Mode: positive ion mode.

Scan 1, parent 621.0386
146.872 = 56
232.982 = 44
250.991 = 56
269.005 = 78
342.917 = 119
360.928 = 93
427.011 = 412
445.023 = 756
603.032 = 633 C15H14ClF2N8O14+
621.041 = 1000 precursor
Identity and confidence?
Level 4: C15H15ClF2N8O15 | [M+H]+. RT 4.6 min.

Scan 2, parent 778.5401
184.073 = 211 C5H15NO4P+
355.070 = 16
371.103 = 18
445.122 = 11
730.538 = 21
742.546 = 30
766.543 = 185
776.236 = 30
776.521 = 46
778.540 = 1000 precursor
Annotation?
Level 3: PC 36:6 | C44H76NO8P | [M+H]+. Sum composition; the individual chains are not resolved. RT 5.5 min.

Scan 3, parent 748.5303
184.074 = 1000 C5H15NO4P+
185.076 = 150
186.078 = 56
359.259 = 334 C23H35O3+
361.274 = 378 C23H37O3+
385.275 = 38
388.262 = 248
390.277 = 209 C20H41NO4P+
607.507 = 278
746.572 = 814
Which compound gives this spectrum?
Composition C43H75NO7P+; not identified further. Class: Glycerophospholipids. Confidence 1.00. RT 6.4 min.

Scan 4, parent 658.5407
293.227 = 70 C22H29+
311.237 = 109 C22H31O+
313.275 = 1000 C19H37O3+
385.274 = 186 C25H37O3+
605.551 = 33
623.503 = 115 C41H67O4+
624.607 = 137
641.515 = 199 C41H69O5+
655.566 = 142
658.542 = 942 precursor
Annotation?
diacylglycerol; DG 16:0_22:6; C41H68O5; [M+NH4]+. RT 7.4 min.

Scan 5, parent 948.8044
313.253 = 39 C22H33O+
599.504 = 166 C39H67O4+
601.519 = 386 C39H69O4+
627.535 = 51 C41H71O4+
649.519 = 311 C43H69O4+
651.534 = 430 C43H71O4+
931.776 = 369 C61H103O6+
945.795 = 31
946.791 = 80
948.802 = 1000 precursor
Best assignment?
Lipid: TG 58:8 (C61H102O6, [M+NH4]+). Only the total of carbons and double bonds is known. RT 10.2 min.

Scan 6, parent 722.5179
184.072 = 70
185.075 = 24
359.258 = 206 C23H35O3+
364.260 = 120 C22H36O4+•
482.270 = 27
579.534 = 1000 C37H71O4+
581.489 = 45
605.550 = 878 C39H73O4+
722.512 = 494 precursor
What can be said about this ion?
Composition C41H73NO7P+; not identified further. Class: Glycerophospholipids. Confidence 0.97. RT 6.3 min.

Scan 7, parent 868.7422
569.457 = 128 C37H61O4+
571.471 = 663 C37H63O4+
573.487 = 486 C37H65O4+
595.472 = 88 C39H63O4+
597.488 = 422 C39H65O4+
599.503 = 416 C39H67O4+
601.519 = 105 C39H69O4+
833.703 = 76 C55H93O5+
851.714 = 558 C55H95O6+
868.740 = 1000 precursor
What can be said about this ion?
Lipid: TG 52:6 (C55H94O6, [M+NH4]+). RT 9.8 min.

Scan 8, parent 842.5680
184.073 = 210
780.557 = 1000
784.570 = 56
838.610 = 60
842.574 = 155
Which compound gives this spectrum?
Unknown. RT 5.7 min.

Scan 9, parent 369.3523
95.086 = 59 C7H11+
135.116 = 93 C10H15+
147.116 = 186 C11H15+
149.132 = 77 C11H17+
161.132 = 198 C12H17+
175.148 = 96 C13H19+
215.179 = 71 C16H23+
243.211 = 75 C18H27+
259.242 = 63 C19H31+
369.352 = 1000 precursor
Annotation?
Composition C27H45+; not identified further. Class: Steroids and steroid derivatives. Confidence 1.00. RT 10.7 min.

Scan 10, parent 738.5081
184.074 = 96 C5H15NO4P+
311.259 = 109 C19H35O3+
597.489 = 1000 C39H65O4+
738.509 = 728 precursor
Which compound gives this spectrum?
Composition C41H73NO8P+; not identified further. Class: Glycerophospholipids. Confidence 0.99. RT 5.8 min.

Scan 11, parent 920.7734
287.238 = 122 C20H31O+
337.274 = 178 C21H37O3+
573.489 = 90 C37H65O4+
599.502 = 1000 C39H67O4+
601.517 = 383 C39H69O4+
621.489 = 171 C41H65O4+
623.502 = 632 C41H67O4+
625.520 = 97 C41H69O4+
903.745 = 573 C59H99O6+
920.771 = 932 precursor
Annotation?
[M+NH4]+ of TG 56:8, C59H98O6 (rule-based lipid annotation). RT 9.9 min.

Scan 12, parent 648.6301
252.268 = 62 C17H34N+
264.269 = 343 C18H34N+
282.280 = 47 C18H36NO+
341.309 = 32
342.309 = 37
590.587 = 135 C39H76NO2+
618.622 = 63 C41H80NO2+
630.558 = 68
630.621 = 235 C42H80NO2+
648.631 = 1000 precursor
Best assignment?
Lipid: Cer 18:1;O2/24:1 (C42H81NO3, [M+H]+). RT 8.2 min.

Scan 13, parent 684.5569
293.228 = 72 C22H29+
311.239 = 115 C22H31O+
339.291 = 910 C21H39O3+
385.275 = 188 C25H37O3+
643.534 = 30
649.521 = 115 C43H69O4+
663.458 = 23
663.492 = 33
667.533 = 229 C43H71O5+
684.558 = 1000 precursor
Annotation?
Level 3: DG 18:1_22:6 | C43H70O5 | [M+NH4]+. RT 7.5 min.

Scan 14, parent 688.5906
337.273 = 251 C21H37O3+
339.290 = 125 C21H39O3+
341.305 = 167 C21H41O3+
367.320 = 364 C23H43O3+
629.550 = 1000 C41H73O4+
647.560 = 192 C41H75O5+
653.551 = 122 C43H73O4+
664.588 = 405
671.562 = 198 C43H75O5+
688.589 = 573 precursor
Identity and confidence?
C43H78NO5+; most likely C43H74O5 as [M+NH4]+. No structure assigned. Class: Glycerolipids. Confidence 0.94. RT 8.1 min.

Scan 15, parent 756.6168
184.073 = 46
293.226 = 22 C22H29+
311.238 = 34 C22H31O+
411.347 = 353 C25H47O4+
455.318 = 93 C29H43O4+
573.490 = 147 C37H65O4+
607.568 = 477 C39H75O4+
651.535 = 83 C43H71O4+
739.590 = 29 C47H79O6+
756.615 = 1000 precursor
Best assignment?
[M+NH4]+ of TG 44:6, C47H78O6 (rule-based lipid annotation). RT 8.8 min.

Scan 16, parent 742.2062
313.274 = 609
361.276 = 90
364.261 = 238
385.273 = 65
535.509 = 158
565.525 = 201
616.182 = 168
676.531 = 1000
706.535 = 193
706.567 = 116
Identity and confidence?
No annotation. RT 7.0 min.

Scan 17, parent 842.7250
521.457 = 68 C33H61O4+
523.472 = 87 C33H63O4+
545.455 = 52 C35H61O4+
569.458 = 97 C37H61O4+
575.504 = 243 C37H67O4+
577.519 = 60 C37H69O4+
823.682 = 143
825.698 = 63 C53H93O6+
833.736 = 87
842.724 = 1000 precursor
What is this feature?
Lipid: TG 50:5 (C53H92O6, [M+NH4]+). RT 9.8 min.

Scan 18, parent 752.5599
203.179 = 19 C15H23+
269.227 = 18
294.317 = 23 C20H40N+
307.300 = 19 C21H39O+
361.275 = 456 C23H37O3+
392.294 = 308
484.283 = 40 C25H43NO6P+
611.541 = 152 C41H71O3+
734.570 = 81
752.560 = 1000 precursor
Best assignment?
[M+H]+ of PE O-38:5, C43H78NO7P. Confidence 0.99. RT 7.3 min.

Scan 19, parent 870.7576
263.237 = 104 C18H31O+
571.471 = 344 C37H63O4+
573.485 = 1000 C37H65O4+
575.500 = 290
597.487 = 135 C39H65O4+
599.501 = 928
601.516 = 256
835.719 = 132 C55H95O5+
853.727 = 785 C55H97O6+
870.754 = 677 precursor
Best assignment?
Lipid: TG 52:5 (C55H96O6, [M+NH4]+). RT 9.9 min.

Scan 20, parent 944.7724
311.238 = 53 C22H31O+
337.275 = 72 C21H37O3+
597.489 = 43 C39H65O4+
599.503 = 715 C39H67O4+
623.504 = 247 C41H67O4+
647.504 = 411 C43H67O4+
906.758 = 59 C58H100NO6+
927.746 = 278 C61H99O6+
941.783 = 40
944.771 = 1000 precursor
Best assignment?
Lipid: TG 58:10 (C61H98O6, [M+NH4]+). Only the total of carbons and double bonds is known. RT 9.9 min.

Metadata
Organism: Rattus norvegicus
Preparation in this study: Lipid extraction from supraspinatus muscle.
Setting: left shoulder
Time: 30 days after surgery
Material: supraspinatus muscle
Health: rotator cuff tear
Study: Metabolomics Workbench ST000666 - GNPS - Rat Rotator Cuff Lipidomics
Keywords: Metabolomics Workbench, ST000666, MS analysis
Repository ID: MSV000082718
